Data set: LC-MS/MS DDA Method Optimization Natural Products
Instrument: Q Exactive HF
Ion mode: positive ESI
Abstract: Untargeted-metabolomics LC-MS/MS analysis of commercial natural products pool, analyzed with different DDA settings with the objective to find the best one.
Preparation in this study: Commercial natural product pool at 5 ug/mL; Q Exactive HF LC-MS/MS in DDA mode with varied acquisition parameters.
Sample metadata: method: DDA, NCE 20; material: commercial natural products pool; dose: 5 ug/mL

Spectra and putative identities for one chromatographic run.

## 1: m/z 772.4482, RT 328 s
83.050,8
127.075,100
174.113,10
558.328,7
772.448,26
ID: Ion C39H66NO14+, likely [M+H]+ of C39H65NO14; structure open. Estimated probability 0.94.
Possible structures for C39H65NO14 [M+H]+ (probability): Leucomycin A5, CCCC(=O)OC1C(C)OC(OC2C(C)OC(OC3C(CC=O)CC(C)C(O)C=CC=CCC(C)OC(=O)CC(O)C3OC)C(O)C2N(C)C)CC1(C)O, p=27%; CCCC(=O)OC1(C)CC(OC2C(C)OC(OC3C(CC=O)CC(C)C(O)C=CC=CCC(C)OC(=O)CC(O)C3OC)C(O)C2N(C)C)OC(C)C1O, p=12%; CCC(=O)OC1CC(=O)OC(C)CC=CC=CC(O)C(C)CC(CC=O)C(OC2OC(C)C(OC3CC(C)(OC)C(O)C(C)O3)C(N(C)C)C2O)C1OC, p=4%; something else, p=57%
Annotated peaks: 83.050 = C5H7O+; 127.075 = C7H11O2+; 174.113 = C8H16NO3+; 558.328 = C28H48NO10+; 772.448 = C39H66NO14+ precursor

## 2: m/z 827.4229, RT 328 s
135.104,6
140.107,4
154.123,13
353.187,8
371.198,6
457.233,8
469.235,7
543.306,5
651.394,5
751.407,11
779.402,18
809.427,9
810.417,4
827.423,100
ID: Ion C46H59N4O10+, likely [M+H]+ of C46H58N4O10; structure open. Estimated probability 0.94.
Possible structures for C46H58N4O10 [M+H]+ (probability): CCC1(O)CC2CC(C(=O)OC)(c3cc4c(cc3OC)N(C)C3C(O)(C(=O)OC)C(OC(C)=O)C5(CC)C=CCN6CCC43C65)c3[nH]c4ccccc4c3CC[N+]([O-])(C2)C1, p=43%; something else, p=57%
Annotated peaks: 135.104 = C9H13N+•; 140.107 = C8H14NO+; 154.123 = C9H16NO+; 353.187 = C21H25N2O3+; 371.198 = C21H27N2O4+; 457.233 = C25H33N2O6+; 469.235 = C26H33N2O6+; 543.306 = C30H43N2O7+; 651.394 = C45H51N2O2+ (CH8N2O8 lost); 751.407 = C44H55N4O7+ (C2H4O3 lost); 779.402 = C45H55N4O8+ (CH4O2 lost); 827.423 = C46H59N4O10+ precursor

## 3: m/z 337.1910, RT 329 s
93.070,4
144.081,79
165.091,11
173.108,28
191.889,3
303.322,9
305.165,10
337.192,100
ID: Ion formula C21H25N2O2+; adduct and structure open. Class: Ibogan-type alkaloids. Estimated probability 1.00.
Annotated peaks: 93.070 = C7H9+; 144.081 = C10H10N+ (C11H15NO2 lost); 165.091 = C10H13O2+ (C11H12N2 lost); 173.108 = C11H13N2+ (C10H12O2 lost); 305.165 = C20H21N2O+ (CH4O lost); 337.192 = C21H25N2O2+ precursor

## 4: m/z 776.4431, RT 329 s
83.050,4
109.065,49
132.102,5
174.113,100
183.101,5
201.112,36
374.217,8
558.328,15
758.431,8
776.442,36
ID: Ion C38H66NO15+, likely [M+H]+ of C38H65NO15; structure open. Estimated probability 0.93.
Annotated peaks: 83.050 = C5H7O+; 109.065 = C7H9O+; 132.102 = C6H14NO2+; 174.113 = C8H16NO3+; 183.101 = C10H15O3+; 201.112 = C10H17O4+; 374.217 = C18H32NO7+; 558.328 = C28H48NO10+; 758.431 = C38H64NO14+ (H2O lost); 776.442 = C38H66NO15+ precursor

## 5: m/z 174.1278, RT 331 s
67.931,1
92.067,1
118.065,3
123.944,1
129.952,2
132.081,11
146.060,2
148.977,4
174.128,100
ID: Ion C12H16N+, likely [M+H]+ of C12H15N; structure open. Estimated probability 0.94.
Annotated peaks: 118.065 = C8H8N+ (C4H8 lost); 132.081 = C9H10N+ (C3H6 lost); 174.128 = C12H16N+ precursor

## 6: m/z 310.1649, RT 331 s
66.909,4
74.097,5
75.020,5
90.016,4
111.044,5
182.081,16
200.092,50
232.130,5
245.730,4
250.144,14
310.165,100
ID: Ion formula C16H24NO5+; adduct and structure open. Class: Carboxylic acids and derivatives. Estimated probability 0.99.
Annotated peaks: 74.097 = C4H12N+; 111.044 = C6H7O2+ (C10H17NO3 lost); 182.081 = C9H12NO3+ (C7H12O2 lost); 200.092 = C9H14NO4+ (C7H10O lost); 250.144 = C14H20NO3+ (C2H4O2 lost); 310.165 = C16H24NO5+ precursor

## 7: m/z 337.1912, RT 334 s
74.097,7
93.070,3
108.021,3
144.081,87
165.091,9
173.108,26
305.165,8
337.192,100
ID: Ion formula C21H25N2O2+; adduct and structure open. Class: Ibogan-type alkaloids. Estimated probability 1.00.
Annotated peaks: 74.097 = C4H12N+; 144.081 = C10H10N+ (C11H15NO2 lost); 165.091 = C10H13O2+ (C11H12N2 lost); 173.108 = C11H13N2+ (C10H12O2 lost); 305.165 = C20H21N2O+ (CH4O lost); 337.192 = C21H25N2O2+ precursor

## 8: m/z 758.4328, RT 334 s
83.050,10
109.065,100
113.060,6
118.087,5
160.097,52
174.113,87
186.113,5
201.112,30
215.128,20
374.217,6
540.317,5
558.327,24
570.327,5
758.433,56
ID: Level 3: related to the [M+H]+ ion of Turimycin H-5, COC1C(O)CC(=O)OC(C)CC=CC=CC(O)C(C)CC(CC=O)C1OC1OC(C)C(OC2CC(C)(O)C(OC(=O)CC(C)C)C(C)O2)C(N(C)C)C1O, with -C2H4 (-28.0313 Da). Likely C38H63NO14, observed as [M+H]+. The formula is firmer than the structure.
Annotated peaks: 83.050 = C5H7O+; 109.065 = C7H9O+; 174.113 = C8H16NO3+; 201.112 = C10H17O4+; 540.317 = C28H46NO9+; 558.327 = C28H48NO10+; 758.433 = C38H64NO14+ precursor

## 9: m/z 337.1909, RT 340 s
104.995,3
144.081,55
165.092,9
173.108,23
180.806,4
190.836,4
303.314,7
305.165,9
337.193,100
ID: Ion formula C21H25N2O2+; adduct and structure open. Class: Ibogan-type alkaloids. Estimated probability 1.00.
Annotated peaks: 144.081 = C10H10N+ (C11H15NO2 lost); 165.092 = C10H13O2+ (C11H12N2 lost); 173.108 = C11H13N2+ (C10H12O2 lost); 305.165 = C20H21N2O+ (CH4O lost); 337.193 = C21H25N2O2+ precursor

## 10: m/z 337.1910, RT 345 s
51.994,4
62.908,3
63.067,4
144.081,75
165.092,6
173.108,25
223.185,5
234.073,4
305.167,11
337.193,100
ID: Ion formula C21H25N2O2+; adduct and structure open. Class: Ibogan-type alkaloids. Estimated probability 1.00.
Annotated peaks: 144.081 = C10H10N+ (C11H15NO2 lost); 165.092 = C10H13O2+ (C11H12N2 lost); 173.108 = C11H13N2+ (C10H12O2 lost); 337.193 = C21H25N2O2+ precursor

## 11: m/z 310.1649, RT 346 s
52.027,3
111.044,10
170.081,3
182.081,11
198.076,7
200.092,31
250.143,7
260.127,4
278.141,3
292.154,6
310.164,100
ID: Ion formula C16H24NO5+; adduct and structure open. Class: Carboxylic acids and derivatives. Estimated probability 0.99.
Annotated peaks: 111.044 = C6H7O2+ (C10H17NO3 lost); 170.081 = C8H12NO3+ (C8H12O2 lost); 182.081 = C9H12NO3+ (C7H12O2 lost); 198.076 = C9H12NO4+ (C7H12O lost); 200.092 = C9H14NO4+ (C7H10O lost); 250.143 = C14H20NO3+ (C2H4O2 lost); 292.154 = C16H22NO4+ (H2O lost); 310.164 = C16H24NO5+ precursor

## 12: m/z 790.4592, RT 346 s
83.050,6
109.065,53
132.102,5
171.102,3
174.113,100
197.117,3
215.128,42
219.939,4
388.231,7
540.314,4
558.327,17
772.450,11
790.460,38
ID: Ion C39H68NO15+, likely [M+H]+ of C39H67NO15; structure open. Class: Fatty Acyls. Estimated probability 0.98.
Annotated peaks: 83.050 = C5H7O+; 109.065 = C7H9O+; 132.102 = C6H14NO2+; 174.113 = C8H16NO3+; 215.128 = C11H19O4+; 558.327 = C28H48NO10+; 772.450 = C39H66NO14+ (H2O lost); 790.460 = C39H68NO15+ precursor

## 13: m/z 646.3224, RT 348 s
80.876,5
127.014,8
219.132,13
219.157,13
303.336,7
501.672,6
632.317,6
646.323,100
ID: Not annotated.

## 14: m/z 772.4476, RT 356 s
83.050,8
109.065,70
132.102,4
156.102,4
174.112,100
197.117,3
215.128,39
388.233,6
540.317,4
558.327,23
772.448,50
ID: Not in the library, but it fragments like Turimycin H-5 (COC1C(O)CC(=O)OC(C)CC=CC=CC(O)C(C)CC(CC=O)C1OC1OC(C)C(OC2CC(C)(O)C(OC(=O)CC(C)C)C(C)O2)C(N(C)C)C1O) offset by -14.0157 = -CH2. Ion C39H66NO14+, neutral C39H65NO14. Likely change: one CH2 fewer (demethylated form or lower homolog).
Annotated peaks: 83.050 = C5H7O+; 109.065 = C7H9O+; 156.102 = C8H14NO2+; 174.112 = C8H16NO3+; 197.117 = C11H17O3+; 215.128 = C11H19O4+; 540.317 = C28H46NO9+; 558.327 = C28H48NO10+; 772.448 = C39H66NO14+ precursor

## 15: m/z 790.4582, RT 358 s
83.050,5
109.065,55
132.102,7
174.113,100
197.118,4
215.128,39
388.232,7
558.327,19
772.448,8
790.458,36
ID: Ion C39H68NO15+, likely [M+H]+ of C39H67NO15; structure open. Class: Fatty Acyls. Estimated probability 0.98.
Annotated peaks: 83.050 = C5H7O+; 109.065 = C7H9O+; 132.102 = C6H14NO2+; 174.113 = C8H16NO3+; 215.128 = C11H19O4+; 388.232 = C19H34NO7+; 558.327 = C28H48NO10+; 772.448 = C39H66NO14+ (H2O lost); 790.458 = C39H68NO15+ precursor

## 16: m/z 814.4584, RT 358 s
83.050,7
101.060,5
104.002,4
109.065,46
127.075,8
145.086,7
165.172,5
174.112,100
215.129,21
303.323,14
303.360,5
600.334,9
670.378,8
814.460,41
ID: [M+H]+ of C41H67NO15: midecamycin, CCC(=O)OC1CC(=O)OC(C)CC=CC=CC(O)C(C)CC(CC=O)C(OC2OC(C)C(OC3CC(C)(O)C(OC(=O)CC)C(C)O3)C(N(C)C)C2O)C1OC, or an isomer much like it. Class: Carboxylic acids and derivatives. Estimated probability 0.94.
Possible structures for C41H67NO15 [M+H]+ (probability): Leucomycin V, 3-acetate 4B-butanoate, CCCC(=O)OC1C(C)OC(OC2C(C)OC(OC3C(CC=O)CC(C)C(O)C=CC=CCC(C)OC(=O)CC(OC(C)=O)C3OC)C(O)C2N(C)C)CC1(C)O, p=12%; COC1C(OC(C)=O)CC(=O)OC(C)CC=CC=CC(O)C(C)CC(CC=O)C1OC1OC(C)C(OC2CC(C)(O)C(OC(=O)C(C)C)C(C)O2)C(N(C)C)C1O (in silico), p=9%; midecamycin, CCC(=O)OC1CC(=O)OC(C)CC=CC=CC(O)C(C)CC(CC=O)C(OC2OC(C)C(OC3CC(C)(O)C(OC(=O)CC)C(C)O3)C(N(C)C)C2O)C1OC, p=9%; CCCC(=O)OC1C(C)OC(OC2C(C)OC(OC3C(CC=O)CC(C)C(OC(C)=O)C=CC=CCC(C)OC(=O)CC(O)C3OC)C(O)C2N(C)C)CC1(C)O, p=6%; something else, p=64%
Annotated peaks: 83.050 = C5H7O+; 101.060 = C5H9O2+; 109.065 = C7H9O+; 127.075 = C7H11O2+; 145.086 = C7H13O3+; 174.112 = C8H16NO3+; 215.129 = C11H19O4+; 814.460 = C41H68NO15+ precursor

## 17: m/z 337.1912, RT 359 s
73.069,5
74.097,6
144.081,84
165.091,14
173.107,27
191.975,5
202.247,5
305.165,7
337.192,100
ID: Ion formula C21H25N2O2+; adduct and structure open. Class: Ibogan-type alkaloids. Estimated probability 1.00.
Annotated peaks: 74.097 = C4H12N+; 144.081 = C10H10N+ (C11H15NO2 lost); 165.091 = C10H13O2+ (C11H12N2 lost); 173.107 = C11H13N2+ (C10H12O2 lost); 305.165 = C20H21N2O+ (CH4O lost); 337.192 = C21H25N2O2+ precursor

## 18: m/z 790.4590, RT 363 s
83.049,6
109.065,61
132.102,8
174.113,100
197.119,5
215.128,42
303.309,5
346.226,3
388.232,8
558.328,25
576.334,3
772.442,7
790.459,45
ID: Ion C39H68NO15+, likely [M+H]+ of C39H67NO15; structure open. Class: Fatty Acyls. Estimated probability 0.98.
Annotated peaks: 83.049 = C5H7O+; 109.065 = C7H9O+; 132.102 = C6H14NO2+; 174.113 = C8H16NO3+; 215.128 = C11H19O4+; 388.232 = C19H34NO7+; 558.328 = C28H48NO10+; 790.459 = C39H68NO15+ precursor

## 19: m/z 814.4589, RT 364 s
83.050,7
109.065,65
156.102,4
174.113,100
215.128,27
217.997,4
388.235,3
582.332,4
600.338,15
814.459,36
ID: [M+H]+ of C41H67NO15: midecamycin, CCC(=O)OC1CC(=O)OC(C)CC=CC=CC(O)C(C)CC(CC=O)C(OC2OC(C)C(OC3CC(C)(O)C(OC(=O)CC)C(C)O3)C(N(C)C)C2O)C1OC, or an isomer much like it. Class: Carboxylic acids and derivatives. Estimated probability 0.96.
Possible structures for C41H67NO15 [M+H]+ (probability): Leucomycin V, 3-acetate 4B-butanoate, CCCC(=O)OC1C(C)OC(OC2C(C)OC(OC3C(CC=O)CC(C)C(O)C=CC=CCC(C)OC(=O)CC(OC(C)=O)C3OC)C(O)C2N(C)C)CC1(C)O, p=12%; COC1C(OC(C)=O)CC(=O)OC(C)CC=CC=CC(O)C(C)CC(CC=O)C1OC1OC(C)C(OC2CC(C)(O)C(OC(=O)C(C)C)C(C)O2)C(N(C)C)C1O (in silico), p=9%; midecamycin, CCC(=O)OC1CC(=O)OC(C)CC=CC=CC(O)C(C)CC(CC=O)C(OC2OC(C)C(OC3CC(C)(O)C(OC(=O)CC)C(C)O3)C(N(C)C)C2O)C1OC, p=9%; CCCC(=O)OC1C(C)OC(OC2C(C)OC(OC3C(CC=O)CC(C)C(OC(C)=O)C=CC=CCC(C)OC(=O)CC(O)C3OC)C(O)C2N(C)C)CC1(C)O, p=6%; something else, p=64%
Annotated peaks: 83.050 = C5H7O+; 109.065 = C7H9O+; 174.113 = C8H16NO3+; 215.128 = C11H19O4+; 600.338 = C30H50NO11+; 814.459 = C41H68NO15+ precursor

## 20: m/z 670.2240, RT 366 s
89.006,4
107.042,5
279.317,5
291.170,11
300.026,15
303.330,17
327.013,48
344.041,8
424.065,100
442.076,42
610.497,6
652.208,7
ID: Ion C32H41BrN5O6+, likely [M+H]+ of C32H40BrN5O6; structure open. Class: Ergoline and derivatives. Estimated probability 0.92.
Possible structures for C32H40BrN5O6 [M+H]+ (probability): CC(C)CC1C(=O)N2CCCC2C2(O)OC(NC(=O)C3(O)C=C4c5cccc6[nH]c(Br)c(c56)CC4N(C)C3)(C(C)C)C(=O)N12, p=17%; CC(C)CC1C(=O)N2CCCC2C2(O)OC(NC(=O)C3C=C4c5cccc6[nH]c(Br)c(c56)CC4[N+](C)([O-])C3)(C(C)C)C(=O)N12, p=5%; CCC(C)C1C(=O)N2CCCC2C2(O)OC(NC(=O)C3(O)C=C4c5cccc6[nH]c(Br)c(c56)CC4N(C)C3)(C(C)C)C(=O)N12 (in silico), p=4%; something else, p=74%
Annotated peaks: 291.170 = C16H23N2O3+; 327.013 = C16H12BrN2O+; 424.065 = C21H19BrN3O2+; 442.076 = C21H21BrN3O3+

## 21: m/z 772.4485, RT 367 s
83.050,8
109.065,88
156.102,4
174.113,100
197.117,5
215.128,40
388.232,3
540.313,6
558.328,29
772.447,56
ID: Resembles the [M+H]+ spectrum of Turimycin H-5 (COC1C(O)CC(=O)OC(C)CC=CC=CC(O)C(C)CC(CC=O)C1OC1OC(C)C(OC2CC(C)(O)C(OC(=O)CC(C)C)C(C)O2)C(N(C)C)C1O, m/z 786.4634); the precursor differs by -CH2. Likely C39H65NO14, observed as [M+H]+. Likely change: one CH2 fewer (demethylated form or lower homolog).
Annotated peaks: 83.050 = C5H7O+; 109.065 = C7H9O+; 156.102 = C8H14NO2+; 174.113 = C8H16NO3+; 197.117 = C11H17O3+; 215.128 = C11H19O4+; 558.328 = C28H48NO10+; 772.447 = C39H66NO14+ precursor

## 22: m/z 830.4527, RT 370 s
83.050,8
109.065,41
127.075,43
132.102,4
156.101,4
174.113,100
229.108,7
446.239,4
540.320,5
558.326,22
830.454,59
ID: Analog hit: Turimycin H-5 | COC1C(O)CC(=O)OC(C)CC=CC=CC(O)C(C)CC(CC=O)C1OC1OC(C)C(OC2CC(C)(O)C(OC(=O)CC(C)C)C(C)O2)C(N(C)C)C1O | [M+H]+ | delta +43.9898 | +CO2. Formula C41H67NO16, [M+H]+. The link is tentative.
Annotated peaks: 83.050 = C5H7O+; 109.065 = C7H9O+; 127.075 = C7H11O2+; 132.102 = C6H14NO2+; 156.101 = C8H14NO2+; 174.113 = C8H16NO3+; 229.108 = C11H17O5+; 446.239 = C21H36NO9+; 830.454 = C41H68NO16+ precursor

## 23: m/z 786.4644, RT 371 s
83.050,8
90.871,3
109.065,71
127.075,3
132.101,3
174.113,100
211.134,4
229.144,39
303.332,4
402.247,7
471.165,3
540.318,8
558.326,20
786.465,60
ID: C40H67NO14, seen as [M+H]+. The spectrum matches Turimycin H-5, COC1C(O)CC(=O)OC(C)CC=CC=CC(O)C(C)CC(CC=O)C1OC1OC(C)C(OC2CC(C)(O)C(OC(=O)CC(C)C)C(C)O2)C(N(C)C)C1O (MSI level 2). Class: Organic oxygen compounds > Organooxygen compounds.
Annotated peaks: 83.050 = C5H7O+; 109.065 = C7H9O+; 174.113 = C8H16NO3+; 229.144 = C12H21O4+ from *C1CC(C)(O)C(OC(=O)CC(C)C)C(C)O1; 540.318 = C28H46NO9+; 786.465 = C40H68NO14+ precursor

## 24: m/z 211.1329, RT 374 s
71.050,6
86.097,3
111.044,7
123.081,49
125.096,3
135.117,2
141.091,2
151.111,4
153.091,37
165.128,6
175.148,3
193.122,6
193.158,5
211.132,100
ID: Ion formula C12H19O3+; adduct and structure open. Estimated probability 1.00.
Annotated peaks: 71.050 = C4H7O+ (C8H12O2 lost); 111.044 = C6H7O2+ (C6H12O lost); 123.081 = C8H11O+ (C4H8O2 lost); 125.096 = C8H13O+ (C4H6O2 lost); 135.117 = C10H15+ (C2H4O3 lost); 151.111 = C10H15O+ (C2H4O2 lost); 153.091 = C9H13O2+ (C3H6O lost); 165.128 = C11H17O+ (CH2O2 lost); 193.122 = C12H17O2+ (H2O lost); 211.132 = C12H19O3+ precursor

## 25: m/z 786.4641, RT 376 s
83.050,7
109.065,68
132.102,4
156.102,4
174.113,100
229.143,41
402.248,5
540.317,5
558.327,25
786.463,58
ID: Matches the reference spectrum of Turimycin H-5. Formula C40H67NO14, ion [M+H]+, structure COC1C(O)CC(=O)OC(C)CC=CC=CC(O)C(C)CC(CC=O)C1OC1OC(C)C(OC2CC(C)(O)C(OC(=O)CC(C)C)C(C)O2)C(N(C)C)C1O. Class: Organic oxygen compounds / Organooxygen compounds.
Annotated peaks: 83.050 = C5H7O+; 109.065 = C7H9O+; 156.102 = C8H14NO2+; 174.113 = C8H16NO3+; 229.143 = C12H21O4+ from *C1CC(C)(O)C(OC(=O)CC(C)C)C(C)O1; 540.317 = C28H46NO9+; 558.327 = C28H48NO10+; 786.463 = C40H68NO14+ precursor

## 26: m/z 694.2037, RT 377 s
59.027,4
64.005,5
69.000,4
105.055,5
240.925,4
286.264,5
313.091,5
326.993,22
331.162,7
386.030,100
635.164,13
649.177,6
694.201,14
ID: No confident match or formula.

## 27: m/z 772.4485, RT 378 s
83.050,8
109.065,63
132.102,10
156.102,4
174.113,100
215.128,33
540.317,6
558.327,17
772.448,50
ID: Level 3: related to the [M+H]+ ion of Turimycin H-5, COC1C(O)CC(=O)OC(C)CC=CC=CC(O)C(C)CC(CC=O)C1OC1OC(C)C(OC2CC(C)(O)C(OC(=O)CC(C)C)C(C)O2)C(N(C)C)C1O, with -CH2 (-14.0157 Da). Likely C39H65NO14, observed as [M+H]+. Most simply one CH2 fewer (demethylated form or lower homolog), position undetermined.
Annotated peaks: 83.050 = C5H7O+; 109.065 = C7H9O+; 156.102 = C8H14NO2+; 174.113 = C8H16NO3+; 215.128 = C11H19O4+; 540.317 = C28H46NO9+; 558.327 = C28H48NO10+; 772.448 = C39H66NO14+ precursor

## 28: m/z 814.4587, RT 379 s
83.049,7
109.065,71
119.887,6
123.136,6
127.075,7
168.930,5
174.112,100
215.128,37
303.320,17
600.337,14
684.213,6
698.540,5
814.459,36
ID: [M+H]+ of C41H67NO15: midecamycin, CCC(=O)OC1CC(=O)OC(C)CC=CC=CC(O)C(C)CC(CC=O)C(OC2OC(C)C(OC3CC(C)(O)C(OC(=O)CC)C(C)O3)C(N(C)C)C2O)C1OC, or an isomer much like it. Class: Carboxylic acids and derivatives. Estimated probability 0.95.
Possible structures for C41H67NO15 [M+H]+ (probability): Leucomycin V, 3-acetate 4B-butanoate, CCCC(=O)OC1C(C)OC(OC2C(C)OC(OC3C(CC=O)CC(C)C(O)C=CC=CCC(C)OC(=O)CC(OC(C)=O)C3OC)C(O)C2N(C)C)CC1(C)O, p=12%; COC1C(OC(C)=O)CC(=O)OC(C)CC=CC=CC(O)C(C)CC(CC=O)C1OC1OC(C)C(OC2CC(C)(O)C(OC(=O)C(C)C)C(C)O2)C(N(C)C)C1O (in silico), p=9%; midecamycin, CCC(=O)OC1CC(=O)OC(C)CC=CC=CC(O)C(C)CC(CC=O)C(OC2OC(C)C(OC3CC(C)(O)C(OC(=O)CC)C(C)O3)C(N(C)C)C2O)C1OC, p=9%; CCCC(=O)OC1C(C)OC(OC2C(C)OC(OC3C(CC=O)CC(C)C(OC(C)=O)C=CC=CCC(C)OC(=O)CC(O)C3OC)C(O)C2N(C)C)CC1(C)O, p=6%; something else, p=64%
Annotated peaks: 83.049 = C5H7O+; 109.065 = C7H9O+; 127.075 = C7H11O2+; 174.112 = C8H16NO3+; 215.128 = C11H19O4+; 600.337 = C30H50NO11+; 814.459 = C41H68NO15+ precursor

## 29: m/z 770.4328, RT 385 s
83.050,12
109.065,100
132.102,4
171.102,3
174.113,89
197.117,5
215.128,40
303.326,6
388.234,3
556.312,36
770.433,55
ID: Level 3: related to the [M+H]+ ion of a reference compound, COC1C(O)CC(=O)OC(C)C=CC=CCC(=O)C(C)CC(CC=O)C1OC1OC(C)C(OC2CC(C)(O)C(OC(=O)CC(C)C)C(C)O2)C(N(C)C)C1O, with -CH2 (-14.0157 Da). Likely C39H63NO14, observed as [M+H]+. The formula is firmer than the structure.
Annotated peaks: 83.050 = C5H7O+; 109.065 = C7H9O+; 132.102 = C6H14NO2+; 171.102 = C9H15O3+; 174.113 = C8H16NO3+; 215.128 = C11H19O4+; 556.312 = C28H46NO10+; 770.433 = C39H64NO14+ precursor

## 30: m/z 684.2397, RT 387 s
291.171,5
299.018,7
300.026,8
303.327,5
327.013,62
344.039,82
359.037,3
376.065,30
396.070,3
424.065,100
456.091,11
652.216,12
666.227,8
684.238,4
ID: Ion C33H43BrN5O6+, likely [M+H]+ of C33H42BrN5O6; structure open. Class: Ergoline and derivatives. Estimated probability 0.96.
Possible structures for C33H42BrN5O6 [M+H]+ (probability): COC1(C(=O)NC2(C(C)C)OC3(O)C4CCCN4C(=O)C(CC(C)C)N3C2=O)C=C2c3cccc4[nH]c(Br)c(c34)CC2N(C)C1 (in silico), p=17%; CCC(C)C1C(=O)N2CCCC2C2(O)OC(NC(=O)C3(OC)C=C4c5cccc6[nH]c(Br)c(c56)CC4N(C)C3)(C(C)C)C(=O)N12 (in silico), p=3%; something else, p=80%
Annotated peaks: 291.171 = C16H23N2O3+; 327.013 = C16H12BrN2O+; 344.039 = C16H15BrN3O+; 376.065 = C17H19BrN3O2+; 424.065 = C21H19BrN3O2+; 456.091 = C22H23BrN3O3+; 666.227 = C33H41BrN5O5+ (H2O lost); 684.238 = C33H43BrN5O6+ precursor

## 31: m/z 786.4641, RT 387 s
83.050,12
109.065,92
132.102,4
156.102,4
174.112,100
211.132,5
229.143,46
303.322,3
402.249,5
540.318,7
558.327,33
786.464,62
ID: [M+H]+ of Turimycin H-5 (C40H67NO14); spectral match. COC1C(O)CC(=O)OC(C)CC=CC=CC(O)C(C)CC(CC=O)C1OC1OC(C)C(OC2CC(C)(O)C(OC(=O)CC(C)C)C(C)O2)C(N(C)C)C1O. Class: Organic oxygen compounds > Organooxygen compounds.
Annotated peaks: 83.050 = C5H7O+; 109.065 = C7H9O+; 156.102 = C8H14NO2+; 174.112 = C8H16NO3+; 211.132 = C12H19O3+; 229.143 = C12H21O4+ from *C1CC(C)(O)C(OC(=O)CC(C)C)C(C)O1; 540.318 = C28H46NO9+; 558.327 = C28H48NO10+; 786.464 = C40H68NO14+ precursor

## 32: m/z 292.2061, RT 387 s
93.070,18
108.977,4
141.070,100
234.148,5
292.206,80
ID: Ion formula C21H26N+; adduct and structure open. Class: Naphthalenes. Estimated probability 1.00.
Annotated peaks: 93.070 = C7H9+ (C14H17N lost); 141.070 = C11H9+ (C10H17N lost); 292.206 = C21H26N+ precursor

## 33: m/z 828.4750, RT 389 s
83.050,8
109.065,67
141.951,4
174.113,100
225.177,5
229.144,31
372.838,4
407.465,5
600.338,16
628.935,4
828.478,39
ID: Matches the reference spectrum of josamycin. Formula C42H69NO15, ion [M+H]+, structure COC1C(OC(C)=O)CC(=O)OC(C)CC=CC=CC(O)C(C)CC(CC=O)C1OC1OC(C)C(OC2CC(C)(O)C(OC(=O)CC(C)C)C(C)O2)C(N(C)C)C1O. Regioisomers cannot be ruled out by MS2. (Organooxygen compounds).
Annotated peaks: 83.050 = C5H7O+; 109.065 = C7H9O+; 174.113 = C8H16NO3+; 229.144 = C12H21O4+ from *C1CC(C)(O)C(OC(=O)CC(C)C)C(C)O1; 600.338 = C30H50NO11+; 828.478 = C42H70NO15+ precursor
